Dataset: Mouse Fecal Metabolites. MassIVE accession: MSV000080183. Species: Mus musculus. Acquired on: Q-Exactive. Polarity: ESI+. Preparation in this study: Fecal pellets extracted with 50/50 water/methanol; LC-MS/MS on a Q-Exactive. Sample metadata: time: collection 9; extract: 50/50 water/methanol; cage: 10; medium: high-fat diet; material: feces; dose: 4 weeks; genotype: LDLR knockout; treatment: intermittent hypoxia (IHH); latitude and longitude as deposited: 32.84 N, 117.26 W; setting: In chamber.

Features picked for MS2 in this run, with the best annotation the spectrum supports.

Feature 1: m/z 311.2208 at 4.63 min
55.055 <27> C4H7+
57.070 <39> C4H9+
67.054 <63> C5H7+
69.070 <40> C5H9+
71.086 <43> C5H11+
79.054 <32> C6H7+
81.070 <78> C6H9+
83.086 <24> C6H11+
93.070 <50> C7H9+
95.085 <68> C7H11+
97.102 <30> C7H13+
99.081 <32> C6H11O+
105.071 <28> C8H9+
107.087 <39> C8H11+
109.101 <46> C8H13+
111.082 <21> C7H11O+
119.086 <37> C9H11+
121.101 <41> C9H13+
123.118 <24> C9H15+
133.103 <29>
135.117 <31> C10H15+
139.113 <25>
145.103 <29>
147.119 <21>
151.114 <22>
159.119 <22>
163.113 <28>
171.080 <64> C12H11O+
185.099 <34>
209.117 <100> C12H17O3+
237.112 <68>
257.193 <25>
267.178 <29>
275.204 <56>
293.210 <98> C18H29O3+
294.218 <26>
The ion is C18H31O4+. Estimated probability 1.00.

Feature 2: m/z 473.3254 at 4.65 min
81.070 <42> C6H9+
93.070 <24> C7H9+
95.085 <45> C7H11+
105.070 <21> C8H9+
107.085 <34> C8H11+
109.101 <52> C8H13+
119.087 <42>
121.101 <41> C9H13+
123.118 <20>
131.086 <18> C10H11+
133.101 <37> C10H13+
135.117 <41> C10H15+
145.101 <37> C11H13+
147.117 <30> C11H15+
149.096 <100> C10H13O+
149.133 <37> C11H17+
159.117 <29> C12H15+
161.135 <40>
171.119 <18>
173.135 <43>
175.148 <29> C13H19+
185.133 <44> C14H17+
187.148 <52> C14H19+
189.128 <21> C13H17O+
189.165 <17> C14H21+
191.146 <25>
199.148 <35> C15H19+
201.167 <20>
217.159 <31> C15H21O+
233.154 <24> C15H21O2+
391.301 <20> C28H39O+
409.309 <35> C28H41O2+
427.321 <37>
437.315 <20>
455.314 <23> C29H43O4+
473.327 <23> precursor
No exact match. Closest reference: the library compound, C=C(C)C1CCC2(C(=O)O)CCC3(C)C(CCC4C5(C)CCC(=O)C(C)(C)C5C(O)CC43C)C12 ([M+H]+ 471.3469), shifted by +1.9793 (+O -CH2). Formula C29H44O5, [M+H]+. The link is tentative.

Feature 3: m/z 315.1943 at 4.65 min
60.045 <10>
67.055 <11> C5H7+
69.070 <12> C5H9+
81.070 <17> C6H9+
93.070 <14> C7H9+
95.085 <39> C7H11+
105.070 <12> C8H9+
107.086 <17> C8H11+
109.101 <23> C8H13+
119.086 <15> C9H11+
121.101 <17> C9H13+
123.117 <11> C9H15+
133.065 <14> C9H9O+
133.101 <17> C10H13+
135.081 <13> C9H11O+
135.117 <12> C10H15+
145.101 <25> C11H13+
147.081 <25> C10H11O+
147.117 <16> C11H15+
149.096 <17> C10H13O+
149.134 <10>
157.101 <11> C12H13+
159.117 <13> C12H15+
171.081 <14> C12H11O+
171.119 <10>
187.113 <19> C13H15O+
197.133 <12> C15H17+
211.149 <11> C16H19+
241.195 <12> C18H25+
251.179 <21> C19H23+
253.194 <22> C19H25+
269.190 <36> C19H25O+
271.204 <23> C19H27O+
297.189 <14>
299.205 <15>
315.195 <100> precursor
The ion is C20H27O3+. Estimated probability 1.00.

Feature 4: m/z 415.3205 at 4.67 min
67.055 <15> C5H7+
69.070 <14> C5H9+
81.070 <38> C6H9+
83.086 <14> C6H11+
93.070 <23> C7H9+
95.085 <42> C7H11+
97.101 <22> C7H13+
105.070 <24> C8H9+
107.086 <48> C8H11+
109.101 <43> C8H13+
119.086 <33> C9H11+
121.101 <25> C9H13+
123.117 <13> C9H15+
133.101 <38> C10H13+
135.117 <27> C10H15+
145.101 <42> C11H13+
147.117 <47> C11H15+
149.133 <18> C11H17+
159.117 <48> C12H15+
161.132 <41> C12H17+
171.117 <15> C13H15+
173.060 <24> C11H9O2+
173.133 <20> C13H17+
175.148 <16> C13H19+
187.148 <18> C14H19+
199.148 <16> C15H19+
201.164 <15> C15H21+
213.164 <23> C16H21+
215.180 <16> C16H23+
227.179 <14> C17H23+
255.211 <15> C19H27+
289.216 <30> C19H29O2+
303.231 <26> C20H31O2+
397.310 <93> C27H41O2+
398.314 <35>
415.321 <100> precursor
The ion is C27H43O3+. Class: Steroids and steroid derivatives. Estimated probability 1.00.

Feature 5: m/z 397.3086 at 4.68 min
67.055 <20> C5H7+
69.070 <16> C5H9+
79.054 <9> C6H7+
81.070 <88> C6H9+
83.086 <9> C6H11+
91.055 <10> C7H7+
93.070 <30> C7H9+
95.085 <50> C7H11+
97.101 <24> C7H13+
105.070 <37> C8H9+
107.085 <36> C8H11+
109.101 <37> C8H13+
117.070 <15> C9H9+
119.086 <21> C9H11+
121.101 <26> C9H13+
123.117 <27> C9H15+
131.086 <32> C10H11+
133.101 <48> C10H13+
135.117 <20> C10H15+
141.127 <10> C9H17O+
145.101 <74> C11H13+
147.117 <45> C11H15+
149.132 <11> C11H17+
157.101 <17> C12H13+
159.117 <85> C12H15+
160.120 <15>
161.132 <35> C12H17+
173.133 <24> C13H17+
175.148 <27> C13H19+
185.133 <12> C14H17+
187.148 <16> C14H19+
199.148 <18> C15H19+
213.164 <21> C16H21+
221.153 <19> C14H21O2+
255.210 <10> C19H27+
397.310 <100> precursor
The ion is C27H41O2+. Class: Steroids and steroid derivatives. Estimated probability 1.00.

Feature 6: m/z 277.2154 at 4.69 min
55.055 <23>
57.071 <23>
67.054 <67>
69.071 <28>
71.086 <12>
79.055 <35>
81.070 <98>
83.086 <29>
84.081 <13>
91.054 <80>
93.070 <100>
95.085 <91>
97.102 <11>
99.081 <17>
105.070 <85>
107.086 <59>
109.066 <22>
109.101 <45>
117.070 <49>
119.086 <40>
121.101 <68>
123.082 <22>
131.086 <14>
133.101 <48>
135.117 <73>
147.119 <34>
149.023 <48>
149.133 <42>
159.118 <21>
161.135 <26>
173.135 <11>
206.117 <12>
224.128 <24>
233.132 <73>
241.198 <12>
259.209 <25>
Unassigned.

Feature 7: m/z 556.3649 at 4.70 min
81.070 <18> C6H9+
95.085 <16> C7H11+
104.107 <19>
107.085 <14> C8H11+
109.101 <12> C8H13+
120.081 <68> C8H10N+
121.103 <10>
123.118 <8>
126.024 <8>
131.087 <9>
133.103 <10>
135.119 <10>
142.940 <9>
145.103 <9>
147.117 <14> C11H15+
157.103 <8>
159.117 <16> C12H15+
161.132 <12> C12H17+
166.086 <100> C9H12NO2+
167.092 <10>
171.119 <9>
184.076 <18>
185.135 <9>
199.152 <8>
209.136 <19>
211.152 <9>
213.164 <13> C16H21+
227.144 <12> C16H19O+
227.183 <11>
248.128 <14> C14H18NO3+
319.242 <25> C24H31+
337.252 <49> C24H33O+
338.256 <14>
502.332 <40> C33H44NO3+
503.335 <17>
504.314 <16>
C33H49NO6, [M+H]+: Phe-CA or an isomer (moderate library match). CC(CCC(=O)NC(Cc1ccccc1)C(=O)O)C1CCC2C3C(O)CC4CC(O)CCC4(C)C3CC(O)C12C Ambiguous: Phe-gMCA (CC(CCC(=O)NC(Cc1ccccc1)C(=O)O)C1CCC2C3C(O)C(O)C4CC(O)CCC4(C)C3CCC12C) fits too.

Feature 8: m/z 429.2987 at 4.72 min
55.055 <27> C4H7+
67.055 <26> C5H7+
69.070 <29> C5H9+
81.070 <74> C6H9+
93.070 <41> C7H9+
95.087 <68> C7H11+
97.101 <26> C7H13+
105.070 <27> C8H9+
107.086 <78> C8H11+
109.102 <66> C8H13+
119.086 <35> C9H11+
121.101 <36> C9H13+
123.119 <22>
131.086 <26> C10H11+
133.065 <100> C9H9O+
133.101 <39> C10H13+
135.117 <36> C10H15+
145.103 <42>
147.117 <32> C11H15+
149.133 <26> C11H17+
159.117 <59> C12H15+
161.135 <27>
169.104 <31>
173.099 <35>
173.135 <22>
183.119 <22>
199.151 <23>
209.136 <22>
267.173 <57> C19H23O+
339.238 <24>
375.268 <50> C27H35O+
393.279 <76> C27H37O2+
394.283 <25>
395.302 <58>
411.287 <29> C27H39O3+
413.305 <80>
The ion is C27H41O4+. Estimated probability 0.99.

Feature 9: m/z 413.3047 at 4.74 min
67.055 <19> C5H7+
81.070 <57> C6H9+
93.070 <29> C7H9+
95.085 <62> C7H11+
105.070 <26> C8H9+
107.085 <36> C8H11+
109.101 <43> C8H13+
119.086 <100> C9H11+
121.065 <22> C8H9O+
121.101 <36> C9H13+
131.086 <23> C10H11+
133.101 <28> C10H13+
135.117 <28> C10H15+
145.101 <32> C11H13+
147.117 <40> C11H15+
149.133 <23> C11H17+
159.117 <59> C12H15+
161.133 <42> C12H17+
171.080 <65> C12H11O+
173.060 <55> C11H9O2+
173.133 <38> C13H17+
175.148 <24> C13H19+
181.101 <18> C14H13+
187.151 <20>
197.096 <19> C14H13O+
199.149 <21> C15H19+
201.128 <18> C14H17O+
219.138 <30> C14H19O2+
253.194 <18> C19H25+
359.200 <24>
367.299 <21> C26H39O+
377.211 <50>
377.283 <36> C27H37O+
378.215 <20>
395.294 <94> C27H39O2+
396.298 <32>
The ion is C27H41O3+. Estimated probability 0.99. Co-elutes with 8, which gives this ion as a fragment: possibly formed in the source.

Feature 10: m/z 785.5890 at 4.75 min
81.070 <6> C6H9+
93.070 <3>
95.086 <6> C7H11+
107.086 <4> C8H11+
109.101 <6> C8H13+
119.086 <2>
121.101 <6> C9H13+
133.101 <4> C10H13+
135.117 <13> C10H15+
147.117 <9> C11H15+
149.133 <7> C11H17+
161.132 <10> C12H17+
163.148 <4>
175.148 <7> C13H19+
181.123 <3>
189.164 <3>
195.138 <4>
201.164 <5> C15H21+
207.138 <2>
215.179 <7> C16H23+
221.154 <4> C14H21O2+
229.195 <4>
235.169 <3>
243.210 <4> C18H27+
247.169 <5> C16H23O2+
261.184 <6> C17H25O2+
275.200 <3>
321.257 <7> C24H33+
339.268 <16> C24H35O+
340.272 <4>
356.267 <2>
357.279 <100> C24H37O2+
358.282 <28>
359.286 <2>
375.289 <6> C24H39O3+
447.348 <2>
The ion is C48H81O8+. Class: Steroids and steroid derivatives. Estimated probability 1.00.
Ranked candidates for C24H40O4 [2M+H]+: Deoxycholic acid, CC(CCC(=O)O)C1CCC2C3CCC4CC(O)CCC4(C)C3CC(O)C12C: 0.30; ChenoDeoxyCholic acid, CC(CCC(=O)O)C1CCC2C3C(O)CC4CC(O)CCC4(C)C3CCC12C: 0.13; Hyodeoxycholic acid, CC(CCC(=O)O)C1CCC2C3CC(O)C4CC(O)CCC4(C)C3CCC12C: 0.05; CC(CCC(=O)O)C1CCC2C3CCC4CC(O)CCC4(C)C3C(O)CC12C: 0.04; 1beta,3alpha-Dihydroxy-5beta-cholan-24-oic Acid, CC(CCC(=O)O)C1CCC2C3CCC4CC(O)CC(O)C4(C)C3CCC12C: 0.03; other: 0.45

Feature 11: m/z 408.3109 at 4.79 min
81.070 <5> C6H9+
95.085 <6> C7H11+
107.085 <6> C8H11+
109.101 <6> C8H13+
119.086 <5> C9H11+
121.101 <5> C9H13+
133.101 <5> C10H13+
135.117 <5> C10H15+
145.101 <41> C11H13+
146.105 <5>
147.117 <7> C11H15+
149.132 <16> C11H17+
159.117 <6> C12H15+
161.132 <6> C12H17+
163.148 <4> C12H19+
199.148 <9> C15H19+
201.164 <8> C15H21+
213.164 <7> C16H21+
215.179 <12> C16H23+
227.179 <5>
245.153 <6>
255.174 <5>
259.169 <4>
309.257 <100> C23H33+
310.260 <32>
319.241 <8>
327.268 <4>
337.252 <26> C24H33O+
338.255 <9>
355.263 <84> C24H35O2+
356.266 <25>
357.275 <4>
373.274 <75> C24H37O3+
374.277 <24>
391.284 <21> C24H39O4+
392.288 <7>
Formula C24H38O4, ion [M+NH4]+. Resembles 12-Ketolithocholic acid (CC(CCC(=O)O)C1CCC2C3CCC4CC(O)CCC4(C)C3CC(=O)C12C) but not peak for peak; possibly an isomer. Belongs to Lipids and lipid-like molecules / Steroids and steroid derivatives.

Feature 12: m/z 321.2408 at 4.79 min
67.055 <22> C5H7+
69.070 <20> C5H9+
71.049 <42> C4H7O+
81.070 <61> C6H9+
93.070 <45> C7H9+
95.049 <75> C6H7O+
95.086 <64> C7H11+
105.070 <35> C8H9+
107.086 <95> C8H11+
109.101 <82> C8H13+
119.086 <48> C9H11+
121.101 <45> C9H13+
123.117 <27> C9H15+
125.096 <18> C8H13O+
127.112 <23> C8H15O+
133.101 <40> C10H13+
135.117 <100> C10H15+
143.107 <18> C8H15O2+
145.101 <32> C11H13+
147.117 <31> C11H15+
149.133 <14> C11H17+
153.127 <49> C10H17O+
159.117 <26> C12H15+
161.132 <26> C12H17+
163.112 <14> C11H15O+
173.135 <24>
175.148 <65> C13H19+
187.148 <14> C14H19+
189.164 <27> C14H21+
193.159 <45> C13H21O+
199.149 <34>
203.180 <17> C15H23+
217.159 <14> C15H21O+
285.220 <22> C20H29O+
303.231 <88> C20H31O2+
304.239 <26>
Likely formula C20H32O3 ([M+H]+, ion C20H33O3+). Estimated probability 0.77.

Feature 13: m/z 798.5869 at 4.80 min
109.101 <3>
145.101 <16> C11H13+
147.117 <3>
149.132 <6> C11H17+
161.132 <2>
163.148 <2>
199.148 <3>
201.164 <3>
213.164 <3>
215.179 <6> C16H23+
245.153 <4>
255.174 <2>
309.257 <69> C23H33+
310.260 <17>
319.241 <5> C24H31+
327.267 <3>
337.252 <18> C24H33O+
338.255 <5>
355.263 <55> C24H35O2+
356.266 <15>
373.273 <81> C24H37O3+
374.277 <21>
391.284 <100> C24H39O4+
392.287 <26>
393.290 <3>
447.347 <3>
The ion is C48H80NO8+. This ion alone may not settle the call. Estimated probability 0.94.

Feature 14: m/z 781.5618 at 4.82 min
81.070 <4>
95.085 <4>
98.984 <8>
107.086 <5> C8H11+
109.101 <4> C8H13+
119.086 <3>
121.101 <3>
127.039 <5> C6H7O3+
135.117 <4>
145.101 <29> C11H13+
147.117 <5> C11H15+
149.132 <12> C11H17+
159.116 <4>
161.132 <4> C12H17+
163.148 <4>
173.021 <5>
199.148 <6> C15H19+
201.164 <4> C15H21+
213.164 <5> C16H21+
215.179 <9> C16H23+
227.179 <4>
245.153 <5> C16H21O2+
255.174 <4>
309.257 <100> C23H33+
310.260 <25>
319.241 <8> C24H31+
327.268 <4>
337.252 <24> C24H33O+
338.255 <6>
355.263 <83> C24H35O2+
356.266 <20>
373.273 <97> C24H37O3+
374.277 <25>
391.284 <34> C24H39O4+
392.288 <9>
447.346 <3>
The ion is C48H77O8+. Class: Steroids and steroid derivatives. Estimated probability 1.00.

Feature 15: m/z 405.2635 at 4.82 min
69.070 <11> C5H9+
81.070 <19> C6H9+
93.070 <15> C7H9+
95.086 <28> C7H11+
99.081 <11> C6H11O+
105.070 <11> C8H9+
107.086 <18> C8H11+
109.101 <13> C8H13+
119.086 <15> C9H11+
121.101 <12> C9H13+
123.082 <12>
133.101 <11> C10H13+
135.117 <13> C10H15+
145.101 <13> C11H13+
147.117 <18> C11H15+
149.098 <10>
159.117 <15> C12H15+
161.132 <12> C12H17+
165.093 <10>
173.135 <9>
175.112 <16> C12H15O+
201.131 <11>
211.152 <9>
305.226 <11> C23H29+
325.252 <12> C23H33O+
333.221 <38> C24H29O+
334.224 <15>
335.240 <10>
341.253 <15>
351.232 <100> C24H31O2+
352.234 <36>
353.246 <35>
369.242 <39> C24H33O3+
370.246 <16>
371.258 <35>
389.274 <10>
Likely formula C24H36O5 ([M+H]+, ion C24H37O5+). Class: Steroids and steroid derivatives. Estimated probability 0.92.
Ranked candidates for C24H36O5 [M+H]+: 6,7-diketolithocholic acid, CC(CCC(=O)O)C1CCC2C3C(=O)C(=O)C4CC(O)CCC4(C)C3CCC12C: 0.07; 2beta,3beta-Dihydroxy-6-oxo-5alpha-chol-7-en-24-oic acid, CC(CCC(=O)O)C1CCC2C3=CC(=O)C4CC(O)C(O)CC4(C)C3CCC21C: 0.04; other: 0.89

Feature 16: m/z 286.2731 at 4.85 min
55.055 <6> C4H7+
56.050 <11> C3H6N+
57.070 <9> C4H9+
67.055 <10> C5H7+
69.071 <12> C5H9+
71.086 <6> C5H11+
81.070 <17> C6H9+
83.086 <13> C6H11+
85.065 <4> C5H9O+
93.071 <8> C7H9+
95.086 <19> C7H11+
97.101 <10> C7H13+
107.086 <8> C8H11+
109.102 <14> C8H13+
119.087 <5>
121.103 <7>
123.118 <5>
133.103 <4>
135.119 <4>
145.103 <4>
159.083 <6>
159.117 <8>
165.116 <5>
167.036 <6>
215.119 <10>
224.128 <12>
227.200 <28> C14H27O2+
228.206 <4>
233.133 <5>
238.253 <15> C16H32N+
241.198 <7>
250.257 <8>
268.236 <6>
268.263 <100> C17H34NO+
269.266 <26>
286.274 <8> precursor
Likely formula C17H35NO2 ([M+H]+, ion C17H36NO2+). Estimated probability 0.90.

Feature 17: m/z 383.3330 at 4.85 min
67.055 <24> C5H7+
69.070 <30> C5H9+
81.070 <100> C6H9+
83.086 <17> C6H11+
93.070 <31> C7H9+
95.086 <59> C7H11+
105.070 <33> C8H9+
107.086 <34> C8H11+
109.101 <49> C8H13+
113.096 <33> C7H13O+
119.086 <29> C9H11+
121.101 <33> C9H13+
123.117 <21> C9H15+
131.086 <22> C10H11+
133.101 <51> C10H13+
135.117 <36> C10H15+
145.101 <61> C11H13+
147.117 <53> C11H15+
149.132 <20> C11H17+
157.101 <28> C12H13+
159.117 <79> C12H15+
161.132 <47> C12H17+
163.148 <17> C12H19+
173.133 <42> C13H17+
175.148 <28> C13H19+
185.133 <17> C14H17+
187.148 <35> C14H19+
189.164 <19> C14H21+
199.149 <26> C15H19+
201.164 <22> C15H21+
213.164 <29> C16H21+
241.195 <16> C18H25+
255.210 <16> C19H27+
349.289 <44> C26H37+
367.299 <71> C26H39O+
383.331 <83> precursor
The ion is C27H43O+. Class: Steroids and steroid derivatives. Estimated probability 1.00.

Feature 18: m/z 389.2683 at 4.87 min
81.070 <8>
95.085 <9>
105.070 <10> C8H9+
107.085 <11> C8H11+
109.101 <8> C8H13+
119.086 <9> C9H11+
121.101 <8> C9H13+
133.101 <12> C10H13+
135.117 <6> C10H15+
145.101 <37> C11H13+
147.117 <73> C11H15+
148.120 <10>
149.023 <27>
149.133 <6> C11H17+
157.101 <6> C12H13+
159.117 <19> C12H15+
161.132 <17> C12H17+
165.127 <10> C11H17O+
173.133 <7> C13H17+
185.133 <7> C14H17+
197.133 <6> C15H17+
199.148 <15> C15H19+
211.148 <10> C16H19+
213.164 <16> C16H21+
307.241 <15>
309.257 <18> C23H33+
325.252 <100> C23H33O+
326.255 <32>
335.236 <15> C24H31O+
337.252 <9>
353.247 <27> C24H33O2+
354.251 <10>
355.263 <46>
371.258 <57> C24H35O3+
372.261 <20>
373.273 <17>
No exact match. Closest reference: 12-Ketolithocholic acid, CC(CCC(=O)O)C1CCC2C3CCC4CC(O)CCC4(C)C3CC(=O)C12C ([M+H-H2O]+ 373.2737), shifted by +15.9949 (+O). That gives C24H37O4+. Treat the relationship as a lead only.
